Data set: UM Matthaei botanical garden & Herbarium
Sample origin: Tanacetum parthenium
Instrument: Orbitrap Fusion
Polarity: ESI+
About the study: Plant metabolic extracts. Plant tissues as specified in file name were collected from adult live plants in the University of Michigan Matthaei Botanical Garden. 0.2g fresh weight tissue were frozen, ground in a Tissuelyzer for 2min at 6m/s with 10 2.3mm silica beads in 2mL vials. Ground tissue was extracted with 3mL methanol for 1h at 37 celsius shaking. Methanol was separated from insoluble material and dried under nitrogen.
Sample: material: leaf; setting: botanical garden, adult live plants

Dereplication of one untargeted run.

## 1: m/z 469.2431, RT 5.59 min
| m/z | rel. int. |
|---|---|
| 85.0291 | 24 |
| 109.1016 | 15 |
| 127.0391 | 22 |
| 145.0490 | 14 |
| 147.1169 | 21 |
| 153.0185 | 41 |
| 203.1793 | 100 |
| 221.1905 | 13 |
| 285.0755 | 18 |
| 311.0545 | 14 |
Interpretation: Composition C24H37O9+; not identified further.
Peaks:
85.0291: C4H5O2+
109.1016: C8H13+
127.0391: C6H7O3+
145.0490: C6H9O4+
147.1169: C11H15+
153.0185: C7H5O4+
203.1793: C15H23+
221.1905: C15H25O+

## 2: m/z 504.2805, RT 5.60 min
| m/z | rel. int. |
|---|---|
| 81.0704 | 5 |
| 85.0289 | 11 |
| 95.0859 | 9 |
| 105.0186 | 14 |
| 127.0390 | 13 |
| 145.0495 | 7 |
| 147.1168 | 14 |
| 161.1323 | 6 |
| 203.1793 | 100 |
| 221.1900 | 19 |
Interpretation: Ion C24H42NO10+, likely [M+NH4]+ of C24H38O10; structure open. Likely class: Prenol lipids.
Peaks:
81.0704: C6H9+
85.0289: C4H5O2+
95.0859: C7H11+
105.0186: C3H5O4+
127.0390: C6H7O3+
145.0495: C6H9O4+
147.1168: C11H15+
161.1323: C12H17+
203.1793: C15H23+
221.1900: C15H25O+

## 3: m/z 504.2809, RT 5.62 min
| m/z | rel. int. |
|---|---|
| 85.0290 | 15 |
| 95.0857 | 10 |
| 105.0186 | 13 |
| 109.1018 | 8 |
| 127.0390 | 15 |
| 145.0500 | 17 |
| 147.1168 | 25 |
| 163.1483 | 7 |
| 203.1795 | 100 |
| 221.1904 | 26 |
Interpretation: Ion C24H42NO10+, likely [M+NH4]+ of C24H38O10; structure open. Likely class: Prenol lipids.
Peaks:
85.0290: C4H5O2+
95.0857: C7H11+
105.0186: C3H5O4+
109.1018: C8H13+
127.0390: C6H7O3+
145.0500: C6H9O4+
147.1168: C11H15+
163.1483: C12H19+
203.1795: C15H23+
221.1904: C15H25O+

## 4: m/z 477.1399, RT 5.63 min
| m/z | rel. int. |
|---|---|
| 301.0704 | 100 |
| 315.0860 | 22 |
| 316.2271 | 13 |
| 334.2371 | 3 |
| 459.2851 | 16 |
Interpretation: Composition C23H25O11+; not identified further.
Peaks:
301.0704: C16H13O6+
315.0860: C17H15O6+
Structure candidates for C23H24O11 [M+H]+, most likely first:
0.14 COc1c(OC2OC(CO)C(OC)C(O)C2O)cc2oc(-c3ccc(O)cc3)cc(=O)c2c1O
0.05 COc1cc2oc(-c3ccc(O)cc3)cc(=O)c2c(OC2OC(CO)C(O)C(O)C2O)c1OC
0.81 other

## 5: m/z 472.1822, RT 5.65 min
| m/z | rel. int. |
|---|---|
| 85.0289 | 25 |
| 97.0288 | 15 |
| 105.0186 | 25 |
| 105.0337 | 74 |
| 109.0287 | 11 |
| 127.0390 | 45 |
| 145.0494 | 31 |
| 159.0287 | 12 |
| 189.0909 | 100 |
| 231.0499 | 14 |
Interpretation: Ion C21H30NO11+, likely [M+NH4]+ of C21H26O11; structure open.
Peaks:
85.0289: C4H5O2+
97.0288: C5H5O2+
105.0186: C3H5O4+
105.0337: C7H5O+
109.0287: C6H5O2+
127.0390: C6H7O3+
145.0494: C6H9O4+
159.0287: C6H7O5+
189.0909: C12H13O2+
231.0499: C9H11O7+

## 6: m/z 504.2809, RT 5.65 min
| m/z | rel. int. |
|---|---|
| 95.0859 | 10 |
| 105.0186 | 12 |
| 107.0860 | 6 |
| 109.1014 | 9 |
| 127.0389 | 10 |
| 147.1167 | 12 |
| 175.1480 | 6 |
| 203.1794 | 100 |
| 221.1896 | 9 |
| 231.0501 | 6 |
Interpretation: Ion C24H42NO10+, likely [M+NH4]+ of C24H38O10; structure open. Likely class: Prenol lipids.
Peaks:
95.0859: C7H11+
105.0186: C3H5O4+
107.0860: C8H11+
109.1014: C8H13+
127.0389: C6H7O3+
147.1167: C11H15+
175.1480: C13H19+
203.1794: C15H23+
221.1896: C15H25O+
231.0501: C9H11O7+

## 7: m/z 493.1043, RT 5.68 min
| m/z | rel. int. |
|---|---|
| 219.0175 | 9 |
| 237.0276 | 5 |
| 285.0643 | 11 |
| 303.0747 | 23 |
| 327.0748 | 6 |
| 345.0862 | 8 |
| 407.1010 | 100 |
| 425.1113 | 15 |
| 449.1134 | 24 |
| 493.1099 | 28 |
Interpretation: No annotation.

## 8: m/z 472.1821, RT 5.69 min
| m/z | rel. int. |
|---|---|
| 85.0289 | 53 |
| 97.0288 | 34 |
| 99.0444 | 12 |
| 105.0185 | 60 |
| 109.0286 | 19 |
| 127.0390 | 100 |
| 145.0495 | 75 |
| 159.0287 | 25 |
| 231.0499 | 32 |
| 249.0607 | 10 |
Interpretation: Ion C21H30NO11+, likely [M+NH4]+ of C21H26O11; structure open.
Peaks:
85.0289: C4H5O2+
97.0288: C5H5O2+
99.0444: C5H7O2+
105.0185: C3H5O4+
109.0286: C6H5O2+
127.0390: C6H7O3+
145.0495: C6H9O4+
159.0287: C6H7O5+
231.0499: C9H11O7+
249.0607: C9H13O8+
